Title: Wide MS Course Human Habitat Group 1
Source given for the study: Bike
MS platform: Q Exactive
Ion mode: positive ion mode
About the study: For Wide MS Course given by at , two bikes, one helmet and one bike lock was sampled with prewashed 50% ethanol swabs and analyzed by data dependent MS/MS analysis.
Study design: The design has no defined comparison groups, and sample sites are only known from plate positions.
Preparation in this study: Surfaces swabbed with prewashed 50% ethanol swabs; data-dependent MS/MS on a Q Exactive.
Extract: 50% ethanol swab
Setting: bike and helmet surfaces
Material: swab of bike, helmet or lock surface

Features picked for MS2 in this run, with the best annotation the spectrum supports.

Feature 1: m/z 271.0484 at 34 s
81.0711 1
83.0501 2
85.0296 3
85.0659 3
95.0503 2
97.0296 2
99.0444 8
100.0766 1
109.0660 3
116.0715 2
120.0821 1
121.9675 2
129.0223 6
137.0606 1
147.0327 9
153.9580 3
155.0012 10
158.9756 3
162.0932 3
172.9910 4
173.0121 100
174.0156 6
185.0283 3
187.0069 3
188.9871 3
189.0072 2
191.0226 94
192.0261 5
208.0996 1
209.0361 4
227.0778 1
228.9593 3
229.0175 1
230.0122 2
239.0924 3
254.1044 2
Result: Unknown.

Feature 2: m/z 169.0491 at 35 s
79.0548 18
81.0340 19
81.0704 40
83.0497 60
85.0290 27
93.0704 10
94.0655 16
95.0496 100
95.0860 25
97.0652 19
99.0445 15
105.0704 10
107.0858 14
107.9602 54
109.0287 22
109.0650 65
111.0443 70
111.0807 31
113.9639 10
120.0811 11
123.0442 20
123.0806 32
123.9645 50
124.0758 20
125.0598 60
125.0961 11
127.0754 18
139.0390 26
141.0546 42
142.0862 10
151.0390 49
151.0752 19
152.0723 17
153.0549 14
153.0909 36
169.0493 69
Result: Level 4: C8H9O4+.
Annotated peaks: m/z 169.0493 precursor | m/z 151.0390 C8H7O3+ | m/z 141.0546 C7H9O3+ | m/z 139.0390 C7H7O3+ | m/z 125.0598 C7H9O2+ | m/z 123.0442 C7H7O2+ | m/z 111.0443 C6H7O2+ | m/z 109.0287 C6H5O2+ | m/z 99.0445 C5H7O2+ | m/z 97.0652 C6H9O+ | m/z 95.0496 C6H7O+ | m/z 85.0290 C4H5O2+ | m/z 83.0497 C5H7O+ | m/z 81.0704 C6H9+ | m/z 81.0340 C5H5O+ | m/z 79.0548 C6H7+

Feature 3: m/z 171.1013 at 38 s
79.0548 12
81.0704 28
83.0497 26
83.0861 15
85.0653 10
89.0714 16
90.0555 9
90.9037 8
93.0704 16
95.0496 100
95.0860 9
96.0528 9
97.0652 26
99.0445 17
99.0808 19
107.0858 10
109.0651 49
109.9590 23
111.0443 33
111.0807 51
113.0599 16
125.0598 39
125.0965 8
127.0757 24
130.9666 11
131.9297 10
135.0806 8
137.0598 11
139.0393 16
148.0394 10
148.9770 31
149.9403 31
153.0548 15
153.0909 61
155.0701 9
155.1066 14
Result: Ion formula C9H15O3+; adduct and structure open. Confidence 1.00.
Annotated peaks: m/z 155.0701 C8H11O3+ | m/z 137.0598 C8H9O2+ | m/z 127.0757 C7H11O2+ | m/z 125.0598 C7H9O2+ | m/z 113.0599 C6H9O2+ | m/z 111.0807 C7H11O+ | m/z 111.0443 C6H7O2+ | m/z 109.0651 C7H9O+ | m/z 107.0858 C8H11+ | m/z 99.0808 C6H11O+ | m/z 99.0445 C5H7O2+ | m/z 97.0652 C6H9O+ | m/z 95.0860 C7H11+ | m/z 95.0496 C6H7O+ | m/z 93.0704 C7H9+ | m/z 85.0653 C5H9O+ | m/z 83.0861 C6H11+ | m/z 83.0497 C5H7O+ | m/z 81.0704 C6H9+ | m/z 79.0548 C6H7+

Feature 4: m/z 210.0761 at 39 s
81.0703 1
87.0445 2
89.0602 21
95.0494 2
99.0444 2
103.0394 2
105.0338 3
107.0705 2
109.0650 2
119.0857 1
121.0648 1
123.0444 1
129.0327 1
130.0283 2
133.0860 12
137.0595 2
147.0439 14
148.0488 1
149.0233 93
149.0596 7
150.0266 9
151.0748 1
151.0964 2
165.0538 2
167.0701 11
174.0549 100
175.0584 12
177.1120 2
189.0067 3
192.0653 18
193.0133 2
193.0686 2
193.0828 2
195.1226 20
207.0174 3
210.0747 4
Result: Ion formula C10H12NO4+; adduct and structure open. Confidence 1.00.
Annotated peaks: m/z 210.0747 precursor | m/z 192.0653 C10H10NO3+ | m/z 174.0549 C10H8NO2+ | m/z 167.0701 C9H11O3+ | m/z 149.0596 C9H9O2+ | m/z 149.0233 C8H5O3+ | m/z 147.0439 C9H7O2+ | m/z 89.0602 C4H9O2+

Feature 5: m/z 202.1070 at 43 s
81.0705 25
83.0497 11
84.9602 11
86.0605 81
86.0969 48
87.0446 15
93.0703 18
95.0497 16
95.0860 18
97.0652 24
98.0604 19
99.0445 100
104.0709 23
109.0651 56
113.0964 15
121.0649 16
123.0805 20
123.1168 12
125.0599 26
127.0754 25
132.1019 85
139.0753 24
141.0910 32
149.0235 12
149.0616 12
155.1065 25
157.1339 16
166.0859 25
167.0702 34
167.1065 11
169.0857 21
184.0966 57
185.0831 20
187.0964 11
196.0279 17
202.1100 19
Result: Ion formula C9H16NO4+; adduct and structure open. Confidence 1.00.
Annotated peaks: m/z 202.1100 precursor | m/z 184.0966 C9H14NO3+ | m/z 167.0702 C9H11O3+ | m/z 166.0859 C9H12NO2+ | m/z 141.0910 C8H13O2+ | m/z 139.0753 C8H11O2+ | m/z 132.1019 C6H14NO2+ | m/z 127.0754 C7H11O2+ | m/z 125.0599 C7H9O2+ | m/z 121.0649 C8H9O+ | m/z 113.0964 C7H13O+ | m/z 109.0651 C7H9O+ | m/z 104.0709 C4H10NO2+ | m/z 99.0445 C5H7O2+ | m/z 98.0604 C5H8NO+ | m/z 97.0652 C6H9O+ | m/z 95.0860 C7H11+ | m/z 95.0497 C6H7O+ | m/z 93.0703 C7H9+ | m/z 87.0446 C4H7O2+ | m/z 86.0969 C5H12N+ | m/z 86.0605 C4H8NO+ | m/z 83.0497 C5H7O+ | m/z 81.0705 C6H9+

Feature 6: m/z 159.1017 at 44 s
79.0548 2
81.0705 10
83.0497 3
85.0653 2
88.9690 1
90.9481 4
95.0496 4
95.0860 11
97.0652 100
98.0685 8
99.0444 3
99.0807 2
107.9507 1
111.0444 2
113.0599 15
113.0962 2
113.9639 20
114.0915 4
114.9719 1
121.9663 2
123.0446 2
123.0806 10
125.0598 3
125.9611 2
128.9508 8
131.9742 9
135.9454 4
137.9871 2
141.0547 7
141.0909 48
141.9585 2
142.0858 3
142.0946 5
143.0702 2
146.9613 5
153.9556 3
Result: Ion C8H15O3+, likely [M+H]+ of C8H14O3; structure open. Confidence 0.97.
Annotated peaks: m/z 141.0909 C8H13O2+ | m/z 113.0599 C6H9O2+ | m/z 97.0652 C6H9O+ | m/z 95.0860 C7H11+ | m/z 95.0496 C6H7O+ | m/z 81.0705 C6H9+

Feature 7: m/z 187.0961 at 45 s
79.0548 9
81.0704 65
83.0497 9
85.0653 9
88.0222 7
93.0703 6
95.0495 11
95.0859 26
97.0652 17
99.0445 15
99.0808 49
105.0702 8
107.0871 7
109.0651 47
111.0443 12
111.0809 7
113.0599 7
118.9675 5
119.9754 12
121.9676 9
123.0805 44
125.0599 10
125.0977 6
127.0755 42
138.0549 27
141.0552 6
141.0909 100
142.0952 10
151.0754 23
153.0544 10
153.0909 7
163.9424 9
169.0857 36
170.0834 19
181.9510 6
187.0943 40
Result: Ion formula C9H15O4+; adduct and structure open. Confidence 1.00.
Annotated peaks: m/z 169.0857 C9H13O3+ | m/z 153.0544 C8H9O3+ | m/z 151.0754 C9H11O2+ | m/z 141.0909 C8H13O2+ | m/z 141.0552 C7H9O3+ | m/z 127.0755 C7H11O2+ | m/z 125.0599 C7H9O2+ | m/z 113.0599 C6H9O2+ | m/z 111.0809 C7H11O+ | m/z 111.0443 C6H7O2+ | m/z 109.0651 C7H9O+ | m/z 105.0702 C8H9+ | m/z 99.0808 C6H11O+ | m/z 99.0445 C5H7O2+ | m/z 97.0652 C6H9O+ | m/z 95.0859 C7H11+ | m/z 95.0495 C6H7O+ | m/z 93.0703 C7H9+ | m/z 85.0653 C5H9O+ | m/z 83.0497 C5H7O+ | m/z 81.0704 C6H9+ | m/z 79.0548 C6H7+

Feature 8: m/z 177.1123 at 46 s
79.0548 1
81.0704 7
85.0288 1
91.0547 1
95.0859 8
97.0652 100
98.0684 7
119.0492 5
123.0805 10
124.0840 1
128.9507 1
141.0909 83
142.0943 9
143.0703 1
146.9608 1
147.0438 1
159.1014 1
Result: Ion formula C8H17O4+; adduct and structure open. Confidence 1.00.
Annotated peaks: m/z 141.0909 C8H13O2+ | m/z 97.0652 C6H9O+ | m/z 95.0859 C7H11+ | m/z 81.0704 C6H9+

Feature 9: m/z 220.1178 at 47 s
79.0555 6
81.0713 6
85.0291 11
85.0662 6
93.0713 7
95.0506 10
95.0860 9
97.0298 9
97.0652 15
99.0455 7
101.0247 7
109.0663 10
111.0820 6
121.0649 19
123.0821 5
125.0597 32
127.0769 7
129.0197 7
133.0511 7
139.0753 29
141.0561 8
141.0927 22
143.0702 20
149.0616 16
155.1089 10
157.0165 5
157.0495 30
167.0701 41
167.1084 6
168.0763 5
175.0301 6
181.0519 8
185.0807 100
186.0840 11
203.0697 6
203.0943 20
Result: Ion C9H18NO5+, likely [M+NH4]+ of C9H14O5; structure open. Confidence 0.97.
Annotated peaks: m/z 185.0807 C9H13O4+ | m/z 167.0701 C9H11O3+ | m/z 157.0495 C7H9O4+ | m/z 143.0702 C7H11O3+ | m/z 139.0753 C8H11O2+ | m/z 125.0597 C7H9O2+ | m/z 121.0649 C8H9O+ | m/z 97.0652 C6H9O+ | m/z 95.0860 C7H11+ | m/z 85.0291 C4H5O2+

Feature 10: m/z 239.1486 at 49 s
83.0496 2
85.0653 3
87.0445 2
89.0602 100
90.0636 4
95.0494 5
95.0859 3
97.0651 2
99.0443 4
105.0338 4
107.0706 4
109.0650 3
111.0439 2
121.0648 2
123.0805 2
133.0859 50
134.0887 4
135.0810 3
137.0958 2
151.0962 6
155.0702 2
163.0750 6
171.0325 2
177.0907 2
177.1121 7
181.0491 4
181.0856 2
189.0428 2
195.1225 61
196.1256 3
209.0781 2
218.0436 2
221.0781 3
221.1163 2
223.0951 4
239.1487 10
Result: Ion formula C10H23O6+; adduct and structure open. Class: Organooxygen compounds. Possibly formed in the source. Confidence 1.00.
Annotated peaks: m/z 239.1487 precursor | m/z 195.1225 C8H19O5+ | m/z 177.1121 C8H17O4+ | m/z 151.0962 C6H15O4+ | m/z 99.0443 C5H7O2+ | m/z 95.0494 C6H7O+ | m/z 89.0602 C4H9O2+

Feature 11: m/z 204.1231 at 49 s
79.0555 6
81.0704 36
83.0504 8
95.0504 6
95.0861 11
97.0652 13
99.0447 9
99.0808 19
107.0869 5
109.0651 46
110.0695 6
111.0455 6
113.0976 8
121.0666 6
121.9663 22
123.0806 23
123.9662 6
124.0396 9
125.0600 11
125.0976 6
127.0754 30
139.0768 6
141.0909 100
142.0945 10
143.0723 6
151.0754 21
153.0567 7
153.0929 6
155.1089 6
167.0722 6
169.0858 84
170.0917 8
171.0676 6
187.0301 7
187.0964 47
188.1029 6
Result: Ion formula C9H18NO4+; adduct and structure open. Confidence 1.00.
Annotated peaks: m/z 187.0964 C9H15O4+ | m/z 169.0858 C9H13O3+ | m/z 151.0754 C9H11O2+ | m/z 141.0909 C8H13O2+ | m/z 127.0754 C7H11O2+ | m/z 125.0600 C7H9O2+ | m/z 109.0651 C7H9O+ | m/z 99.0808 C6H11O+ | m/z 99.0447 C5H7O2+ | m/z 97.0652 C6H9O+ | m/z 95.0861 C7H11+ | m/z 81.0704 C6H9+

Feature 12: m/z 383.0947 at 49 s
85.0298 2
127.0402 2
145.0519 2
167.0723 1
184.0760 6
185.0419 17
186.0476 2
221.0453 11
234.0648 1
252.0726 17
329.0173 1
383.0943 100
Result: No confident match or formula.

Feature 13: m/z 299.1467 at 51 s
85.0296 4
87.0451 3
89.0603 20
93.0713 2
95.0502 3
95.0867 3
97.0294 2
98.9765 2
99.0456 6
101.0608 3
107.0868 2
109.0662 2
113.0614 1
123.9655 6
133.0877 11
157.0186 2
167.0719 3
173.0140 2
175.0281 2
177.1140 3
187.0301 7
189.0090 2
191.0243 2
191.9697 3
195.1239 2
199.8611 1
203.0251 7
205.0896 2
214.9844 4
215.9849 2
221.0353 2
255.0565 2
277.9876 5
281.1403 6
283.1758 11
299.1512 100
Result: Unknown.

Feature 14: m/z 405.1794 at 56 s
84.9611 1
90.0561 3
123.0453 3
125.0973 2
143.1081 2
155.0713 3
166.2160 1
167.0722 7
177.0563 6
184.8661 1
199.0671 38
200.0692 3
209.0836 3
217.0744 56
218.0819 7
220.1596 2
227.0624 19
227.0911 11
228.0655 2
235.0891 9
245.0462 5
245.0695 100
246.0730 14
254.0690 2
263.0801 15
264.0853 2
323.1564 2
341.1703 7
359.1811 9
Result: Unknown.

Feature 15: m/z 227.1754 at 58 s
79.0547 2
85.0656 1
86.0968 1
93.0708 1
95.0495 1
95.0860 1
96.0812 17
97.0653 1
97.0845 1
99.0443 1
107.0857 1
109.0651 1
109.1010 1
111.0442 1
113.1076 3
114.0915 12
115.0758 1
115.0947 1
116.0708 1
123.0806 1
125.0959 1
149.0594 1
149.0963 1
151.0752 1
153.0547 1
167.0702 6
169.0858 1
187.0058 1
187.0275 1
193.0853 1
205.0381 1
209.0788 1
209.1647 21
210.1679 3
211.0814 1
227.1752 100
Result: Ion formula C12H23N2O2+; adduct and structure open. Confidence 0.99.
Annotated peaks: m/z 227.1752 precursor | m/z 209.1647 C12H21N2O+ | m/z 116.0708 C5H10NO2+ | m/z 115.0758 C6H11O2+ | m/z 114.0915 C6H12NO+ | m/z 113.1076 C6H13N2+ | m/z 109.0651 C7H9O+ | m/z 99.0443 C5H7O2+ | m/z 97.0653 C6H9O+ | m/z 96.0812 C6H10N+ | m/z 95.0860 C7H11+ | m/z 95.0495 C6H7O+ | m/z 79.0547 C6H7+

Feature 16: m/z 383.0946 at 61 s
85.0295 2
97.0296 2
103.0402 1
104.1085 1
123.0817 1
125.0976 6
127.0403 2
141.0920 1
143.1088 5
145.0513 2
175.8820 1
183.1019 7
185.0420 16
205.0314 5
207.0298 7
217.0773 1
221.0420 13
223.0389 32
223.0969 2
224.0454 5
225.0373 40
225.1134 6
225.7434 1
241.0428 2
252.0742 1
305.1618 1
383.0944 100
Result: Ion C15H20NaO10+, likely [M+Na]+ of C15H20O10; structure open. Confidence 0.93.
Annotated peaks: m/z 383.0944 precursor | m/z 225.1134 C12H17O4+ | m/z 225.0373 C8H10NaO6+ | m/z 223.0969 C12H15O4+ | m/z 221.0420 C9H10NaO5+ | m/z 207.0298 C10H7O5+ | m/z 205.0314 C5H10NaO7+ | m/z 185.0420 C6H10NaO5+ | m/z 183.1019 C10H15O3+ | m/z 85.0295 C4H5O2+

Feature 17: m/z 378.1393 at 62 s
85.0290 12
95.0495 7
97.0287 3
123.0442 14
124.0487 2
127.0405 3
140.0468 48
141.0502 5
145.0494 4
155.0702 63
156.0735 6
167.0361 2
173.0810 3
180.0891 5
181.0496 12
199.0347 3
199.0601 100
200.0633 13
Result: Glucosyringic acid, COc1cc(C(=O)O)cc(OC)c1OC1OC(CO)C(O)C(O)C1O or a close isomer (C15H20O10, [M+NH4]+). Class: Tannins. Confidence 0.94.
Annotated peaks: m/z 199.0601 C9H11O5+ | m/z 181.0496 C9H9O4+ | m/z 155.0702 C8H11O3+ | m/z 140.0468 C7H8O3+• | m/z 123.0442 C7H7O2+ | m/z 95.0495 C6H7O+ | m/z 85.0290 C4H5O2+
Structure candidates for C15H20O10 [M+NH4]+, most likely first: Glucosyringic acid, COc1cc(C(=O)O)cc(OC)c1OC1OC(CO)C(O)C(O)C1O, p=0.40 | Benzoic acid + 1O, 2MeO, O-Hex, COc1cc(C(=O)OC2OC(CO)C(O)C(O)C2O)cc(OC)c1O, p=0.12 | something else, p=0.48

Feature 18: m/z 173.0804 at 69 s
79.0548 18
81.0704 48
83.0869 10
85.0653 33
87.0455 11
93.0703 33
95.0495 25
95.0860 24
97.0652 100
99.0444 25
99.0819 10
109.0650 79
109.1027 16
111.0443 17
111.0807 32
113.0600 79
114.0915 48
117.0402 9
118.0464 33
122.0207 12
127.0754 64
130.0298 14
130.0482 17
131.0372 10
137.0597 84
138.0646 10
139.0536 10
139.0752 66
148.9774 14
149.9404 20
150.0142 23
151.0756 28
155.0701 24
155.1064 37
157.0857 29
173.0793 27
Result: Ion formula C8H13O4+; adduct and structure open. Confidence 0.99.
Annotated peaks: m/z 173.0793 precursor | m/z 155.0701 C8H11O3+ | m/z 137.0597 C8H9O2+ | m/z 127.0754 C7H11O2+ | m/z 113.0600 C6H9O2+ | m/z 111.0807 C7H11O+ | m/z 111.0443 C6H7O2+ | m/z 109.0650 C7H9O+ | m/z 99.0444 C5H7O2+ | m/z 97.0652 C6H9O+ | m/z 95.0860 C7H11+ | m/z 95.0495 C6H7O+ | m/z 93.0703 C7H9+ | m/z 85.0653 C5H9O+ | m/z 81.0704 C6H9+ | m/z 79.0548 C6H7+
